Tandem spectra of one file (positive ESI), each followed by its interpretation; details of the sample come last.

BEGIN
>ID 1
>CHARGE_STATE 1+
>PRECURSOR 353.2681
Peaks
81.0700: 47 (C6H9+)
86.0965: 28
93.0699: 38 (C7H9+)
95.0855: 55 (C7H11+)
107.0855: 35 (C8H11+)
121.1011: 38 (C9H13+)
135.1168: 32 (C10H15+)
149.1325: 30 (C11H17+)
243.2106: 51 (C18H27+)
261.2211: 100 (C18H29O+)
END
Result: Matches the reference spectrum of MG 18:3: C21H36O4, ion [M+H]+. Double-bond position and branching are not determined. Observed at 287 s.

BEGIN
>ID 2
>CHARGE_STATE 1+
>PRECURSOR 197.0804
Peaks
91.0542: 100 (C7H7+)
93.0699: 6 (C7H9+)
95.0490: 5 (C6H7O+)
109.0648: 5 (C7H9O+)
119.0491: 11 (C8H7O+)
121.0651: 2
123.0805: 3
137.0597: 8 (C8H9O2+)
147.0440: 22 (C9H7O2+)
151.0754: 17 (C9H11O2+)
END
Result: Ion formula C10H13O4+; adduct and structure open. Observed at 155 s.

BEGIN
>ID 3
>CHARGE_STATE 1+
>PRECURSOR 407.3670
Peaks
81.0700: 58 (C6H9+)
95.0856: 48 (C7H11+)
107.0855: 32 (C8H11+)
109.1012: 46 (C8H13+)
121.1012: 35 (C9H13+)
123.1168: 28 (C9H15+)
135.1168: 25 (C10H15+)
149.1325: 23 (C11H17+)
161.1325: 23 (C12H17+)
407.3674: 100 (C30H47+ precursor)
END
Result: Ion formula C30H47+; adduct and structure open. Observed at 423 s.

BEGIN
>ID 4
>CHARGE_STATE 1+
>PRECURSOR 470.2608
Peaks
84.0444: 54 (C4H6NO+)
86.0964: 20 (C5H12N+)
101.0709: 100 (C4H9N2O+)
132.1018: 18 (C6H14NO2+)
183.1127: 77 (C9H15N2O2+)
197.1283: 28 (C10H17N2O2+)
211.1076: 36 (C10H15N2O3+)
242.1497: 41 (C11H20N3O3+)
243.1337: 41 (C11H19N2O4+)
339.1662: 64 (C15H23N4O5+)
END
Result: Likely formula C21H35N5O7 ([M+H]+, ion C21H36N5O7+). Class: Polypeptides. Observed at 139 s.

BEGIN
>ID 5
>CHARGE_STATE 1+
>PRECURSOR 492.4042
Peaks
81.0701: 74 (C6H9+)
93.0699: 53 (C7H9+)
95.0855: 61 (C7H11+)
107.0855: 75 (C8H11+)
109.1012: 100 (C8H13+)
119.0856: 47 (C9H11+)
121.1012: 65 (C9H13+)
135.1168: 64 (C10H15+)
147.1169: 60 (C11H15+)
149.1327: 52 (C11H17+)
END
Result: Likely formula C30H50O4 ([M+NH4]+, ion C30H54NO4+). Class: Prenol lipids. Observed at 390 s.
Ranked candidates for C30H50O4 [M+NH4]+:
eichlerianic acid, C=C(C)C1CCC2(C)C(CCC3C(C4(C)CCC(C(C)(C)O)O4)CCC32C)C1(C)CCC(=O)O (18%)
CC(C)=CCCC(C)=CCCC(C)=CCCC=C(C)CC=CC1(C)CCC(C(C)(C)OO)OO1 (5%)
C=C(C)C(=O)CCC(C)(O)C1CCC2(C)C1C(O)CC1C3(C)CCC(O)C(C)(C)C3CCC12C (5%)
other (72%)

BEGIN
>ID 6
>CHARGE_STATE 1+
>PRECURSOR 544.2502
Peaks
112.0869: 17 (C5H10N3+)
115.0866: 16 (C5H11N2O+)
136.0757: 47 (C8H10NO+)
183.0880: 19 (C7H11N4O2+)
200.1143: 19 (C7H14N5O2+)
301.1291: 20
364.1615: 28 (C16H22N5O5+)
501.2459: 30 (C24H33N6O6+)
527.2245: 29 (C25H31N6O7+)
544.2501: 100 (C25H34N7O7+ precursor)
END
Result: Likely formula C25H33N7O7 ([M+H]+, ion C25H34N7O7+). Class: Polypeptides. Observed at 100 s.
Ranked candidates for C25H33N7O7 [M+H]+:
N=C(N)NCCCC(NC(N)=O)C(=O)NC(Cc1ccc(O)cc1)C(=O)NC(Cc1ccc(O)cc1)C(=O)O (in silico) (15%)
other (85%)

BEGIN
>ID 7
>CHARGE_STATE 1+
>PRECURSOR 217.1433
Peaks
80.9480: 44
83.0856: 71 (C6H11+)
89.0597: 14 (C4H9O2+)
90.9766: 12
111.0805: 28 (C7H11O+)
129.0909: 100 (C7H13O2+)
155.1065: 12 (C9H15O2+)
175.0874: 2
END
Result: Ion formula C11H21O4+; adduct and structure open. Observed at 189 s.

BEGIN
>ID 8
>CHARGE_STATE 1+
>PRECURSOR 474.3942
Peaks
81.0700: 65 (C6H9+)
93.0700: 42 (C7H9+)
95.0855: 65 (C7H11+)
107.0855: 79 (C8H11+)
109.1012: 100 (C8H13+)
119.0855: 47 (C9H11+)
121.1012: 52 (C9H13+)
133.1012: 52 (C10H13+)
135.1169: 44 (C10H15+)
147.1168: 58 (C11H15+)
END
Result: Ion formula C30H52NO3+; adduct and structure open. Observed at 423 s.

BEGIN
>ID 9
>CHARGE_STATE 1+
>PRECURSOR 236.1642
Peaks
151.0627: 22 (C8H9NO2+•)
166.0862: 47 (C9H12NO2+)
221.1409: 2
236.1644: 100 (C14H22NO2+ precursor)
END
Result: Ion formula C14H22NO2+; adduct and structure open. Class: Benzene and substituted derivatives. Observed at 324 s.

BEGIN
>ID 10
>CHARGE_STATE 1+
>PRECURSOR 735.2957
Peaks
84.0809: 100 (C5H10N+)
86.0601: 11 (C4H8NO+)
86.0964: 12 (C5H12N+)
110.0963: 9 (C7H12N+)
123.1167: 28 (C9H15+)
166.1590: 47 (C11H20N+)
298.2008: 89
572.2323: 23
581.3797: 32
735.2932: 45 (C34H44N6NaO11+ precursor)
END
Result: Likely formula C34H44N6O11 ([M+Na]+, ion C34H44N6NaO11+). Class: Polypeptides. Another ion of the same compound would help confirm this. Observed at 146 s.

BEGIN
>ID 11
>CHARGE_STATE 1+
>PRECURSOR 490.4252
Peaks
81.0701: 74 (C6H9+)
93.0699: 53 (C7H9+)
95.0856: 79 (C7H11+)
107.0856: 85 (C8H11+)
109.1011: 100 (C8H13+)
119.0855: 52 (C9H11+)
121.1012: 56 (C9H13+)
135.1167: 60 (C10H15+)
147.1167: 54 (C11H15+)
149.1328: 50 (C11H17+)
END
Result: Ion formula C31H56NO3+; adduct and structure open. Observed at 413 s.

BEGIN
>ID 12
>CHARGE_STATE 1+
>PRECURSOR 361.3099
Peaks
105.0699: 65 (C8H9+)
106.0732: 37
109.1012: 44 (C8H13+)
121.1011: 25 (C9H13+)
135.1167: 22 (C10H15+)
149.1325: 100 (C11H17+)
177.1638: 28 (C13H21+)
195.1743: 27 (C13H23O+)
203.1796: 22 (C15H23+)
343.3000: 25 (C24H39O+)
END
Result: Ion formula C24H41O2+; adduct and structure open. Observed at 384 s.

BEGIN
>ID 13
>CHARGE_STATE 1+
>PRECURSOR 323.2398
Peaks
81.0702: 43 (C6H9+)
93.0700: 33 (C7H9+)
95.0854: 42 (C7H11+)
107.0855: 27 (C8H11+)
109.1013: 32 (C8H13+)
111.0261: 36 (C6H7S+)
123.1167: 31 (C9H15+)
135.1168: 41 (C10H15+)
149.1326: 22 (C11H17+)
323.2399: 100 (C20H35OS+ precursor)
END
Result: Precursor ion composition C20H35OS+; no structure assigned. Observed at 354 s.

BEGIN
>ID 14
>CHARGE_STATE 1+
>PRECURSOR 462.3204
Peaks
97.1010: 3
150.0549: 4
178.0861: 10 (C10H12NO2+)
192.0652: 4 (C10H10NO3+)
242.1174: 4 (C15H16NO2+)
248.1642: 9 (C15H22NO2+)
260.1278: 13 (C15H18NO3+)
276.1953: 100 (C17H26NO2+)
288.1588: 16 (C17H22NO3+)
306.1692: 51 (C17H24NO4+)
END
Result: Ion formula C27H44NO5+; adduct and structure open. Class: Benzene and substituted derivatives. Observed at 356 s.

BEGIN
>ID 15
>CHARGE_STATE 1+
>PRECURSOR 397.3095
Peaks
81.0700: 37 (C6H9+)
95.0856: 39 (C7H11+)
107.0855: 48 (C8H11+)
109.1013: 31 (C8H13+)
119.0856: 27 (C9H11+)
121.1013: 31 (C9H13+)
135.1168: 30 (C10H15+)
147.1167: 35 (C11H15+)
173.1328: 24 (C13H17+)
397.3097: 100 (C27H41O2+ precursor)
END
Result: Ion formula C27H41O2+; adduct and structure open. Observed at 377 s.
Ranked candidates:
Cabralealactone, CC1(C2CCC3(C)C2CCC2C4(C)CCC(=O)C(C)(C)C4CCC23C)CCC(=O)O1 as [M+H-H2O]+ (6%)
CC(O)(CC1OC1=O)C1CCC2(C)C1CCC1C3(C)CCC(O)C(C)(C)C3CCC12C as [M+H-2H2O]+ (4%)
other (90%)

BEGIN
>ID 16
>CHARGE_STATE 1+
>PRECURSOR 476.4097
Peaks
81.0700: 61 (C6H9+)
93.0699: 49 (C7H9+)
95.0855: 70 (C7H11+)
107.0855: 72 (C8H11+)
109.1012: 100 (C8H13+)
119.0856: 50 (C9H11+)
121.1012: 53 (C9H13+)
135.1167: 51 (C10H15+)
147.1168: 46 (C11H15+)
149.1326: 40 (C11H17+)
END
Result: Likely formula C30H50O3 ([M+NH4]+, ion C30H54NO3+). Observed at 399 s.

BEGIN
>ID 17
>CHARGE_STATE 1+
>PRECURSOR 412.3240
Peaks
109.1012: 5 (C8H13+)
141.0732: 6 (C8H13S+)
154.1228: 7 (C9H16NO+)
159.0839: 8 (C8H15OS+)
186.0948: 100 (C9H16NOS+)
187.0788: 13 (C9H15O2S+)
188.1104: 11 (C9H18NOS+)
204.1052: 7 (C9H18NO2S+)
216.1055: 20 (C10H18NO2S+)
412.3245: 91 (C24H46NO2S+ precursor)
END
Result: Precursor ion composition C24H46NO2S+; no structure assigned. Observed at 407 s.

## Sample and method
Organism or sample type: Homo sapiens
Instrument: Q Exactive
Study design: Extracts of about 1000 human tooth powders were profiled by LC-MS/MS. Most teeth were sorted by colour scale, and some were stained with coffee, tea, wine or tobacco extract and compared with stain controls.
Material: tooth powder
Clinical group: no disease reported
Method: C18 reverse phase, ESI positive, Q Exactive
Extract: methanol-water (1:1)
Project: phase2 1000 teeth
Tags: Teeth, Stains
